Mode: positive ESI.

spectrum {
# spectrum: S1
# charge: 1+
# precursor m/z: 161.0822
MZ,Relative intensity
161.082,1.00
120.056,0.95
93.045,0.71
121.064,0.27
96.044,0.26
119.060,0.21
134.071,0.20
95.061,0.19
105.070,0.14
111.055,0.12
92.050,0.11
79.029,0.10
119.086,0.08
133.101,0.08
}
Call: The ion is C8H9N4+. (p = 0.97). Elutes at 3 s.
Assigned peaks: m/z 79.029 C4H3N2+ (loss of C4H6N2); m/z 92.050 C6H6N+ (loss of C2H3N3); m/z 93.045 C5H5N2+ (loss of C3H4N2); m/z 95.061 C5H7N2+ (loss of C3H2N2); m/z 119.060 C7H7N2+ (loss of CH2N2); m/z 120.056 C6H6N3+ (loss of C2H3N); m/z 121.064 C6H7N3+•; m/z 134.071 C7H8N3+ (loss of HCN); m/z 161.082 C8H9N4+ precursor

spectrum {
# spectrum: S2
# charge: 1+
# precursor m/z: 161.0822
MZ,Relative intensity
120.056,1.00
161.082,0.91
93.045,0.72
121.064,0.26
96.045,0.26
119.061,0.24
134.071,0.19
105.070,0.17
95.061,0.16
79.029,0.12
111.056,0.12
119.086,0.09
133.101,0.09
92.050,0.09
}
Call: The ion is C8H9N4+. (p = 0.97). Elutes at 10 s.
Assigned peaks: m/z 79.029 C4H3N2+ (loss of C4H6N2); m/z 92.050 C6H6N+ (loss of C2H3N3); m/z 93.045 C5H5N2+ (loss of C3H4N2); m/z 95.061 C5H7N2+ (loss of C3H2N2); m/z 119.061 C7H7N2+ (loss of CH2N2); m/z 120.056 C6H6N3+ (loss of C2H3N); m/z 121.064 C6H7N3+•; m/z 134.071 C7H8N3+ (loss of HCN); m/z 161.082 C8H9N4+ precursor

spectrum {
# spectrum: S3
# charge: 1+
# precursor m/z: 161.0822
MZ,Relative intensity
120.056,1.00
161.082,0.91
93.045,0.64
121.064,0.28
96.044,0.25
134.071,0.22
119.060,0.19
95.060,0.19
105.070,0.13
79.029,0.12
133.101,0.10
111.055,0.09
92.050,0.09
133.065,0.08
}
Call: The ion is C8H9N4+. (p = 0.97). Elutes at 15 s.
Assigned peaks: m/z 79.029 C4H3N2+ (loss of C4H6N2); m/z 92.050 C6H6N+ (loss of C2H3N3); m/z 93.045 C5H5N2+ (loss of C3H4N2); m/z 95.060 C5H7N2+ (loss of C3H2N2); m/z 119.060 C7H7N2+ (loss of CH2N2); m/z 120.056 C6H6N3+ (loss of C2H3N); m/z 121.064 C6H7N3+•; m/z 134.071 C7H8N3+ (loss of HCN); m/z 161.082 C8H9N4+ precursor

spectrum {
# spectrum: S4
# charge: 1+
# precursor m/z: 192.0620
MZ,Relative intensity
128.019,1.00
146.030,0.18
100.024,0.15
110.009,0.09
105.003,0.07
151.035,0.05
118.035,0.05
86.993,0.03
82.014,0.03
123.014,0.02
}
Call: No confident match or formula. Elutes at 34 s.

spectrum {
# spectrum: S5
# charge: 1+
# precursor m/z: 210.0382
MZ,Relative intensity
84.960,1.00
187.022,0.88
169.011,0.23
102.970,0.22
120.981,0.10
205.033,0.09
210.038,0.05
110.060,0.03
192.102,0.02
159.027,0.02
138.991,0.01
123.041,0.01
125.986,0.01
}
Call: Not annotated. Elutes at 40 s.

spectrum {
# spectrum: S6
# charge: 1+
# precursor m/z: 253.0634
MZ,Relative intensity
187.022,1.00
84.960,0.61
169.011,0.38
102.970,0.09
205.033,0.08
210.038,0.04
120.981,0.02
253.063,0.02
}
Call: Unknown. Elutes at 41 s.

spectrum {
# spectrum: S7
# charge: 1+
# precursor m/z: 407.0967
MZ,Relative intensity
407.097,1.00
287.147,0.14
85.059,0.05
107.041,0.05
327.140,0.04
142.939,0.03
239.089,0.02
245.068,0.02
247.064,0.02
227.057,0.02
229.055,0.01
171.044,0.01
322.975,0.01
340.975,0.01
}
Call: Unknown. Elutes at 42 s.

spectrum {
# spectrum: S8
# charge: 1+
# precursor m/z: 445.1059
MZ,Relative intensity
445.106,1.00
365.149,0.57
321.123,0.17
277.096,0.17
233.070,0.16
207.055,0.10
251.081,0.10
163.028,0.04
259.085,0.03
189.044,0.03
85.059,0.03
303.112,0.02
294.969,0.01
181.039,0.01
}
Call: No annotation. Elutes at 43 s.

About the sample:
Source given for the study: environmental samples
Acquired on: Q Exactive
Preparation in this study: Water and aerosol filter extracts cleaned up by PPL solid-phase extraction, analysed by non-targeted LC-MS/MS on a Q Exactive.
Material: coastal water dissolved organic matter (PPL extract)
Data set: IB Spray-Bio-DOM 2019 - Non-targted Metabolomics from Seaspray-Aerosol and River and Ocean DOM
